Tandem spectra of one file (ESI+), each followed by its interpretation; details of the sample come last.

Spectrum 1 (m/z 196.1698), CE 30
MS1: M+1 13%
above 15% of base peak: 196.170 [precursor]. below 15%: 81.070 [C6H9+]	84.045 [C4H6NO+]	95.085 [C7H11+].
Annotation?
Composition C12H22NO+; not identified further. tR 753 s.

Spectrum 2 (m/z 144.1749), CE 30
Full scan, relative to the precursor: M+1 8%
above 15% of base peak: 74.097 [C4H12N+]	144.175 [precursor]. below 15%: 98.060	102.127 [C6H16N+]	116.937.
Identity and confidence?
C9H22N+; most likely C9H21N as [M+H]+. No structure assigned. Class: Organonitrogen compounds. tR 754 s.
Chance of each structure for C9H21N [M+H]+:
  Tripropylamine, CCCN(CCC)CCC: 0.10
  none of these: 0.90

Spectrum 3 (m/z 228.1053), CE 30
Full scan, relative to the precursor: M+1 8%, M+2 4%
above 15% of base peak: 228.105 [precursor]. below 15%: 106.065 [C7H8N+]	168.048 [C8H10NOS+]	170.063 [C8H12NOS+]	185.050 [C8H11NO2S+•]	186.058 [C8H12NO2S+]	213.184.
What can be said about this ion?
Formula only (level 4): C11H17NO2S, [M+H]+. tR 754 s.

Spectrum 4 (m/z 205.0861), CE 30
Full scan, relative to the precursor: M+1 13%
above 15% of base peak: 149.023 [C8H5O3+].
What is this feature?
Composition C12H13O3+; not identified further. tR 754 s.
Chance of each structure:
  4-acetyl-2-prop-2-enoxybenzaldehyde, C=CCOc1cc(C(C)=O)ccc1C=O as [M+H]+: 0.07
  Monobutyl phthalate, CCCCOC(=O)c1ccccc1C(=O)O as [M+H-H2O]+: 0.03
  none of these: 0.90

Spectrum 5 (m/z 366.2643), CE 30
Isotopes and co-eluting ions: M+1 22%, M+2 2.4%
above 15% of base peak: 88.112 [C5H14N+]. below 15%: 216.794.
Annotation?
Composition C21H36NO4+; not identified further. tR 754 s.
Chance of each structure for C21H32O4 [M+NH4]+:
  CC(=O)C1(O)CCC2C3CCC4CC(O)CCC4(C)C3C(=O)CC21C: 0.11
  none of these: 0.89

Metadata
Organism: Arabidopsis thaliana
MS platform: Thermo Q Exactive HF hybrid Orbitrap
This injection: material: plant tissue; method: lipidomics, CSH C18, positive mode
Data set: Arabidopsis Nit1 knockout metabolomics
Repository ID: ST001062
